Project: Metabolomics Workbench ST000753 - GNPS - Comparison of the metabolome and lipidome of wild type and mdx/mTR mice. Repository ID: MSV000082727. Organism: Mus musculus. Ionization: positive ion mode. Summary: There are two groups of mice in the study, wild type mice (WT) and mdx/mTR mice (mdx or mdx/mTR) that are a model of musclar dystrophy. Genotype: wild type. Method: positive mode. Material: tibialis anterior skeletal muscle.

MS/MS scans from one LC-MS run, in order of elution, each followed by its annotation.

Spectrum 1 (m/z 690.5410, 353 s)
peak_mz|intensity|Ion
184.072|19|C5H15NO4P+
521.519|2|
521.529|1|C35H69O2+
549.455|1|
549.483|1|
549.510|2|
575.498|13|
575.535|2|
690.546|100|C38H77NO7P+ precursor
Assignment: [M+H]+ of PC O-30:1, C38H76NO7P (rule-based lipid annotation).

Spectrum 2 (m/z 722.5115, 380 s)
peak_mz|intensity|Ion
184.073|91|C5H15NO4P+
185.076|29|
186.078|12|
266.284|4|C18H36N+
279.268|4|C19H35O+
359.258|100|C23H35O3+
364.262|56|
482.267|9|C25H41NO6P+
581.494|35|C39H65O3+
704.501|5|C41H71NO6P+ (loss of H2O)
720.249|4|
Assignment: The ion is C41H73NO7P+. Likely class: Glycerophospholipids.

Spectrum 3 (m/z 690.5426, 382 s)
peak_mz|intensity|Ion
124.999|1|
184.073|25|C5H15NO4P+
450.298|1|
549.488|17|C35H65O4+
575.500|1|
690.543|100|C38H77NO7P+ precursor
Assignment: Level 3: PC O-30:1 | C38H76NO7P | [M+H]+.

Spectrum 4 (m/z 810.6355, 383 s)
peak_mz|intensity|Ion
124.999|5|C2H6O4P+
184.072|100|C5H15NO4P+
185.075|50|
186.077|23|
808.002|13|
Assignment: Level 4: C47H89NO7P+.

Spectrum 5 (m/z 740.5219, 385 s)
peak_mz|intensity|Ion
313.274|11|C19H37O3+
599.505|100|C39H67O4+
740.524|57|C41H75NO8P+ precursor
Assignment: The ion is C41H75NO8P+. Likely class: Glycerophospholipids.

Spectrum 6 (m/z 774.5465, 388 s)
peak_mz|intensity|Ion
184.073|4|C5H15NO4P+
185.078|1|
290.286|1|
385.274|4|C25H37O3+
387.290|24|C25H39O3+
388.260|10|C20H39NO4P+
390.278|2|
462.291|1|
510.297|1|C27H45NO6P+
633.523|11|C43H69O3+
716.563|1|
746.571|1|
756.544|1|
774.550|100|C45H77NO7P+ precursor
Assignment: Level 4: C45H77NO7P+.

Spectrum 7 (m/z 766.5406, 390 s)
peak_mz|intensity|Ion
184.073|5|
339.290|11|C21H39O3+
625.518|100|C41H69O4+
766.541|52|C43H77NO8P+ precursor
Assignment: [M+H]+ of PE 38:5, C43H76NO8P (rule-based lipid annotation). Only the total of carbons and double bonds is known.

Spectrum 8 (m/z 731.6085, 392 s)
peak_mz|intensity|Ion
86.098|3|
125.000|7|C2H6O4P+
166.063|2|
184.073|73|C5H15NO4P+
184.856|4|
184.963|5|
185.168|4|
530.530|2|
713.597|18|C41H82N2O5P+ (loss of H2O)
729.274|8|
731.605|100|C41H84N2O6P+ precursor
Assignment: sphingomyelin; SM 36:1;O2; C41H83N2O6P; [M+H]+.

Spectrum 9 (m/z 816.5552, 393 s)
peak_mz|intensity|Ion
184.073|100|C5H15NO4P+
550.329|6|C30H49NO6P+
675.535|70|C45H71O4+
758.567|11|
813.981|5|
Assignment: The ion is C47H79NO8P+. Likely class: Glycerophospholipids.

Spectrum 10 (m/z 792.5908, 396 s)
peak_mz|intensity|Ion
125.000|1|
184.073|24|C5H15NO4P+
552.343|1|C30H51NO6P+
651.536|17|
734.571|18|
790.061|2|
792.589|100|C46H83NO7P+ precursor
Assignment: Lipid: PC O-38:6 (C46H82NO7P, [M+H]+). Sum composition; the individual chains are not resolved.

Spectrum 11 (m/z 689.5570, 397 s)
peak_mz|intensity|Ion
264.269|8|C18H34N+
308.298|4|
530.529|35|C36H68NO+
548.541|100|C36H70NO2+
628.502|5|C36H71NO5P+ (loss of C2H7NO)
671.550|14|C38H76N2O5P+ (loss of H2O)
689.558|100|C38H78N2O6P+ precursor
Assignment: Likely formula C38H77N2O6P ([M+H]+, ion C38H78N2O6P+). Likely class: Organic phosphoric acids and derivatives.

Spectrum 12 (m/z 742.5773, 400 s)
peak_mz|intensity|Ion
125.000|1|
184.073|24|C5H15NO4P+
502.331|1|
601.520|14|C39H69O4+
740.208|1|
742.573|100|C42H81NO7P+ precursor
Assignment: Lipid: PC O-34:3 (C42H80NO7P, [M+H]+).

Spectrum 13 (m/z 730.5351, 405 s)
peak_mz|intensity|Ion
184.073|21|C5H15NO4P+
264.267|5|
265.274|5|
548.537|3|
549.545|4|
550.546|9|
568.559|2|
589.518|100|C38H69O4+
712.598|37|
Assignment: The ion is C40H77NO8P+. Likely class: Glycerophospholipids.

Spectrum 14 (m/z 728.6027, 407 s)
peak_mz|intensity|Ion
252.268|2|
264.269|30|C18H34N+
282.281|2|
337.273|2|
338.274|3|
339.283|5|
340.293|4|
389.267|2|
518.536|2|
530.531|10|C36H68NO+
532.550|2|
548.539|42|C36H70NO2+
566.547|6|C36H72NO3+
587.535|10|
710.592|100|C42H80NO7+ (loss of H2O)
Assignment: Level 3: HexCer 18:1;O2/18:0 | C42H81NO8 | [M+H]+. Double-bond positions are not determined.

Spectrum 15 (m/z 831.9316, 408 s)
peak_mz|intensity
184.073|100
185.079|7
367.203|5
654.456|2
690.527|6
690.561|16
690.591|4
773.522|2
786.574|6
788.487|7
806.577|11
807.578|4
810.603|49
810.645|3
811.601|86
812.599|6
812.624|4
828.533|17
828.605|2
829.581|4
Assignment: No annotation.

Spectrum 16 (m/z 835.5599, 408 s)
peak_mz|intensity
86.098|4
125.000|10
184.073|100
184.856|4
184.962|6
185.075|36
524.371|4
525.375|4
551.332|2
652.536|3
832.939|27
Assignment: Not annotated.

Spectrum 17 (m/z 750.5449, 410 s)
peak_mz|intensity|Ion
184.073|4|C5H15NO4P+
185.076|1|
266.286|1|
279.269|1|
359.259|1|
361.274|10|C23H37O3+
364.262|12|
387.290|30|C25H39O3+
390.276|7|
484.282|1|
510.298|2|C27H45NO6P+
609.523|14|C41H69O3+
732.535|2|C43H75NO6P+ (loss of H2O)
750.548|100|C43H77NO7P+ precursor
Assignment: The ion is C43H77NO7P+. Likely class: Glycerophospholipids.

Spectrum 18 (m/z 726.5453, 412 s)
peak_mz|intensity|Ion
308.291|1|
336.230|1|
337.274|16|C21H37O3+
339.288|15|C21H39O3+
363.293|3|C26H37N+•
364.271|2|
388.259|9|C20H39NO4P+
390.278|8|
460.288|1|
462.298|2|C23H45NO6P+
486.309|1|
585.528|14|C39H69O3+
708.530|1|C41H75NO6P+ (loss of H2O)
708.557|1|
726.544|100|C41H77NO7P+ precursor
Assignment: Likely formula C41H76NO7P ([M+H]+, ion C41H77NO7P+). Likely class: Glycerophospholipids.

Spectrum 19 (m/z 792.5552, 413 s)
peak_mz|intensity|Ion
267.269|3|
341.306|7|C21H41O3+
354.280|6|C24H36NO+
385.275|5|C25H37O3+
482.326|3|
649.461|5|C38H66O6P+
651.534|100|C43H71O4+
652.608|9|
653.009|10|
653.219|5|
653.397|22|
653.592|19|
653.807|4|
790.029|4|
792.554|37|C45H79NO8P+ precursor
Assignment: [M+H]+ of PE 40:6, C45H78NO8P (rule-based lipid annotation). Only the total of carbons and double bonds is known.

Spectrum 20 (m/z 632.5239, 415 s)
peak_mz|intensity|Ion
67.058|1|
147.117|1|
243.215|3|
261.222|5|C18H29O+
263.234|2|
285.243|3|C17H33O3+
309.243|2|
311.264|3|
333.246|2|
335.258|31|C21H35O3+
337.273|38|C21H37O3+
339.289|5|C21H39O3+
361.279|3|
363.289|2|
523.451|2|
597.382|1|
597.490|43|C39H65O4+ (loss of H2O + NH3)
615.499|57|C39H67O5+ (loss of NH3)
632.526|100|C39H70NO5+ precursor
Assignment: Level 3: DG 18:2_18:3 | C39H66O5 | [M+NH4]+. Chain lengths come from the fragments; sn-positions and double-bond positions are open.

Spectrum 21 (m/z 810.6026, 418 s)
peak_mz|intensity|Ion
86.098|1|
125.000|1|C2H6O4P+
184.073|19|C5H15NO4P+
524.371|1|C26H55NO7P+
526.327|1|
627.531|1|
808.016|3|
810.600|100|C46H85NO8P+ precursor
Assignment: PC 38:4, C46H84NO8P, [M+H]+; phosphatidylcholine by its class-specific fragments.

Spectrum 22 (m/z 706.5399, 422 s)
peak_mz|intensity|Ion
184.072|12|C9H12O4+•
361.273|5|C23H37O3+
385.272|4|
385.289|1|
565.517|53|C36H69O4+
689.518|2|
706.539|100|C38H77NO8P+ precursor
Assignment: The ion is C38H77NO8P+. Likely class: Glycerophospholipids.

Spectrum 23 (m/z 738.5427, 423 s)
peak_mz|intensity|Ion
121.099|1|
129.052|1|
131.086|1|
157.096|1|
184.073|1|C5H15NO4P+
185.076|1|
186.077|1|
203.177|1|
280.300|1|C19H38N+
293.283|1|C20H37O+
347.263|1|
361.275|21|C23H37O3+
378.276|13|C19H41NO4P+
452.328|1|
484.284|3|C25H43NO6P+
579.527|1|
597.482|1|
597.528|8|
623.514|2|C38H72O4P+
738.546|100|C42H77NO7P+ precursor
Assignment: The ion is C42H77NO7P+. Likely class: Glycerophospholipids.

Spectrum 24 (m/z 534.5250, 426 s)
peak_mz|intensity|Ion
252.269|16|C17H34N+
264.268|100|C18H34N+
270.279|4|C17H36NO+
282.280|23|C18H36NO+
504.514|8|C34H66NO+ (loss of CH2O)
516.516|22|C35H66NO+ (loss of H2O)
534.525|94|C35H68NO2+ precursor
Assignment: The ion is C35H68NO2+. Likely class: Sphingolipids.

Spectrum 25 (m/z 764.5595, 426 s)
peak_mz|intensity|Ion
184.073|4|C5H15NO4P+
185.076|1|
280.302|1|
373.273|3|C24H37O3+
378.278|6|
387.291|15|C25H39O3+
392.295|2|C27H38NO+
510.289|1|
510.312|1|
579.539|8|C40H69NO+•
623.507|30|C41H67O4+
764.560|100|C44H79NO7P+ precursor
Assignment: The ion is C44H79NO7P+. Likely class: Glycerophospholipids.
